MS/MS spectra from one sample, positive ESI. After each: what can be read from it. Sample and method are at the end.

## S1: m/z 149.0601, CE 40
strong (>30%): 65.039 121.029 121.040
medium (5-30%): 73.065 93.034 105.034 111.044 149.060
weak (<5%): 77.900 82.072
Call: Composition C9H9O2+; not identified further. RT 1482 s.
Assigned peaks: 149.060 precursor; 121.029 C7H5O2+ (C2H4 lost); 111.044 C6H7O2+ (C3H2 lost); 105.034 C7H5O+ (C2H4O lost); 93.034 C6H5O+ (C3H4O lost); 65.039 C5H5+ (C4H4O2 lost)
Possible structures for C9H10O3 [M+H-H2O]+ (probability): Ethyl salicylate, CCOC(=O)c1ccccc1O, p=23%; 2-Ethoxybenzoic acid, CCOc1ccccc1C(=O)O, p=3%; something else, p=74%

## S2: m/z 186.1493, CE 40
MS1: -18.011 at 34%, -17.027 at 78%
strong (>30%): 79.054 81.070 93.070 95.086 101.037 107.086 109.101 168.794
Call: Composition C10H20NO2+; not identified further. RT 1482 s.
Assigned peaks: 109.101 C8H13+ (C2H7NO2 lost); 107.086 C8H11+ (C2H9NO2 lost); 95.086 C7H11+ (C3H9NO2 lost); 93.070 C7H9+ (C3H11NO2 lost); 81.070 C6H9+; 79.054 C6H7+

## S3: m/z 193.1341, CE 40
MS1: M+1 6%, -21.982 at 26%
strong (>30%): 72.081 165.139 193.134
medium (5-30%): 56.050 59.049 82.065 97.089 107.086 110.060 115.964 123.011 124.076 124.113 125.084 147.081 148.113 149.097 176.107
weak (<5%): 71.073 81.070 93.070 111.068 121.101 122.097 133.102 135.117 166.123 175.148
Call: Composition C11H17N2O+; not identified further. RT 1486 s.
Assigned peaks: 193.134 precursor; 176.107 C11H14NO+ (NH3 lost); 166.123 C10H16NO+ (HCN lost); 165.139 C10H17N2+ (CO lost); 149.097 C10H13O+ (CH4N2 lost); 148.113 C10H14N+ (CH3NO lost); 147.081 C10H11O+ (CH6N2 lost); 135.117 C10H15+ (CH2N2O lost); 133.102 C10H13+ (CH4N2O lost); 124.113 C8H14N+ (C3H3NO lost); 124.076 C7H10NO+ (C4H7N lost); 122.097 C8H12N+ (C3H5NO lost); 121.101 C9H13+ (C2H4N2O lost); 110.060 C6H8NO+ (C5H9N lost); 107.086 C8H11+ (C3H6N2O lost); 93.070 C7H9+; 82.065 C5H8N+; 81.070 C6H9+; 72.081 C4H10N+; 59.049 C3H7O+; 56.050 C3H6N+

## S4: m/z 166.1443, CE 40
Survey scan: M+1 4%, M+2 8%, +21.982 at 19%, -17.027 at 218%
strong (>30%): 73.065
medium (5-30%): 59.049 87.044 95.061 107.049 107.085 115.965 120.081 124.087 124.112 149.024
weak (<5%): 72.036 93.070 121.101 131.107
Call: Ion C7H20NO3+, likely [M+NH4]+ of C7H16O3; structure open. Class: Organooxygen compounds. RT 1486 s.
Assigned peaks: 131.107 C7H15O2+ (H2O + NH3 lost); 87.044 C4H7O2+ (C3H13NO lost); 73.065 C4H9O+ (C3H11NO2 lost); 59.049 C3H7O+
Possible structures for C7H16O3 [M+NH4]+ (probability): 1-(1-methoxypropan-2-yloxy)propan-2-ol, COCC(C)OCC(C)O, p=14%; 1-(2-methoxypropoxy)propan-2-ol, COC(C)COCC(C)O, p=4%; 2-(1-methoxypropan-2-yloxy)propan-1-ol, COCC(C)OC(C)CO, p=4%; 1-ethoxy-2-(2-methoxyethoxy)ethane, CCOCCOCCOC, p=3%; something else, p=75%

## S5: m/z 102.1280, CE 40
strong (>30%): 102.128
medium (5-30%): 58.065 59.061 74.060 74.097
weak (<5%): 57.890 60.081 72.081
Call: Ion C6H16N+, likely [M+H]+ of C6H15N; structure open. Class: Organonitrogen compounds. RT 1482 s.
Assigned peaks: 102.128 precursor; 74.097 C4H12N+ (C2H4 lost); 72.081 C4H10N+ (C2H6 lost); 60.081 C3H10N+ (C3H6 lost); 58.065 C3H8N+ (C3H8 lost)
Possible structures for C6H15N [M+H]+ (probability): Triethylamine, CCN(CC)CC, p=39%; hexylamine, CCCCCCN, p=5%; something else, p=56%

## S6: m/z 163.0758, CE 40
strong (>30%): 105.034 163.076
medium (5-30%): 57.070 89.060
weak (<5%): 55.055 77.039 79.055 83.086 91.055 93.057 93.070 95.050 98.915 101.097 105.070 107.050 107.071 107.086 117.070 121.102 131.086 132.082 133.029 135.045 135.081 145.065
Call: Composition C10H11O2+; not identified further. RT 1484 s.
Assigned peaks: 163.076 precursor; 145.065 C10H9O+ (H2O lost); 107.086 C8H11+ (C2O2 lost); 105.034 C7H5O+ (C3H6O lost); 95.050 C6H7O+ (C4H4O lost)
Possible structures for C10H10O2 [M+H]+ (probability): Benzoylacetone, CC(=O)CC(=O)c1ccccc1, p=48%; Allyl benzoate, C=CCOC(=O)c1ccccc1, p=10%; something else, p=42%

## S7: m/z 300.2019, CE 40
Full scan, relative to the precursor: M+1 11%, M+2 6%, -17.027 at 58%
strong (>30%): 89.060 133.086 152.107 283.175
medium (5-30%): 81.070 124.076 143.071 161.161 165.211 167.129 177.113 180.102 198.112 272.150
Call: Composition C12H30NO7+; not identified further. Class: Organooxygen compounds. RT 1484 s.
Assigned peaks: 283.175 C12H27O7+ (NH3 lost); 198.112 C10H16NO3+; 152.107 C9H14NO+; 143.071 C7H11O3+; 133.086 C6H13O3+; 89.060 C4H9O2+; 81.070 C6H9+

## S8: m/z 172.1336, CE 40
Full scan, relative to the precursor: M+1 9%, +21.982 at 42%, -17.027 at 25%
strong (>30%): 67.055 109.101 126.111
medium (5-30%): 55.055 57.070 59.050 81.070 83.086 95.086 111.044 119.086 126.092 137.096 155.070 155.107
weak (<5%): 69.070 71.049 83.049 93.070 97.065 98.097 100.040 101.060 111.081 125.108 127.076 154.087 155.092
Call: Composition C9H18NO2+; not identified further. RT 1483 s.
Assigned peaks: 155.107 C9H15O2+ (NH3 lost); 137.096 C9H13O+ (H2O + NH3 lost); 119.086 C9H11+ (2 H2O + NH3 lost); 109.101 C8H13+ (CH5NO2 lost); 101.060 C5H9O2+ (C4H9N lost); 95.086 C7H11+ (C2H7NO2 lost); 83.086 C6H11+ (C3H7NO2 lost); 83.049 C5H7O+ (C4H11NO lost); 81.070 C6H9+ (C3H9NO2 lost); 71.049 C4H7O+; 67.055 C5H7+; 59.050 C3H7O+; 57.070 C4H9+; 55.055 C4H7+

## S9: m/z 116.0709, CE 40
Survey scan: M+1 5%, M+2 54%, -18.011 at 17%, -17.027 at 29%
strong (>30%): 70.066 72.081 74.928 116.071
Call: Composition C5H10NO2+; not identified further. RT 1483 s.
Assigned peaks: 116.071 precursor; 72.081 C4H10N+ (CO2 lost); 70.066 C4H8N+ (CH2O2 lost)
Possible structures for C5H9NO2 [M+H]+ (probability): Proline, O=C(O)C1CCCN1, p=30%; 3-amino-4,4-dimethyloxetan-2-one, CC1(C)OC(=O)C1N, p=6%; something else, p=64%

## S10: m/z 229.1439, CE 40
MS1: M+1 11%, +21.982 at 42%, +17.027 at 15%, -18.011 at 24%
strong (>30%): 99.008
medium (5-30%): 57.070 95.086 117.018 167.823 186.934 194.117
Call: Composition C12H21O4+; not identified further. Class: Fatty Acyls. RT 1486 s.
Assigned peaks: 117.018 C4H5O4+; 99.008 C4H3O3+; 95.086 C7H11+; 57.070 C4H9+

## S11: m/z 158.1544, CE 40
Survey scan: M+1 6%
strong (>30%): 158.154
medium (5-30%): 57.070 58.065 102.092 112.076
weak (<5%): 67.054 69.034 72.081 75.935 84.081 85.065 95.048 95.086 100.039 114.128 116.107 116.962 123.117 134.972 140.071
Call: Composition C9H20NO+; not identified further. RT 1482 s.
Assigned peaks: 158.154 precursor; 123.117 C9H15+ (H2O + NH3 lost); 116.107 C6H14NO+ (C3H6 lost); 114.128 C7H16N+ (C2H4O lost); 102.092 C5H12NO+ (C4H8 lost); 95.086 C7H11+ (C2H9NO lost); 85.065 C5H9O+ (C4H11N lost); 84.081 C5H10N+ (C4H10O lost); 69.034 C4H5O+ (C5H15N lost); 58.065 C3H8N+; 57.070 C4H9+

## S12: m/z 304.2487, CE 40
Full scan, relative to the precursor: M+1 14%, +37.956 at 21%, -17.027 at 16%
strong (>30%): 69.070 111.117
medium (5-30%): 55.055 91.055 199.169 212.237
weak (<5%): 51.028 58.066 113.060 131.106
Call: Composition C16H34NO4+; not identified further. Class: Carboxylic acids and derivatives. RT 1484 s.
Assigned peaks: 212.237 C14H30N+ (C2H4O4 lost); 199.169 C12H23O2+; 113.060 C6H9O2+; 111.117 C8H15+; 91.055 C7H7+; 69.070 C5H9+; 55.055 C4H7+

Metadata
MS platform: Thermo Q Exactive HF-X Orbitrap
Study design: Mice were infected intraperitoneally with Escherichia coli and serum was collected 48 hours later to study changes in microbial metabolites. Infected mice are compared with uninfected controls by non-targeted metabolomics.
Preparation in this study: Serum extracted with 10 volumes ice-cold 80% methanol with 13C6-hippuric acid internal standard; HILIC (SeQuant ZIC-pHILIC) LC-MS on Q Exactive HF-X, full MS with polarity switching; pooled QC with data-dependent MS/MS.
Run type: pooled QC
Method: positive ion data-dependent MS/MS
Sample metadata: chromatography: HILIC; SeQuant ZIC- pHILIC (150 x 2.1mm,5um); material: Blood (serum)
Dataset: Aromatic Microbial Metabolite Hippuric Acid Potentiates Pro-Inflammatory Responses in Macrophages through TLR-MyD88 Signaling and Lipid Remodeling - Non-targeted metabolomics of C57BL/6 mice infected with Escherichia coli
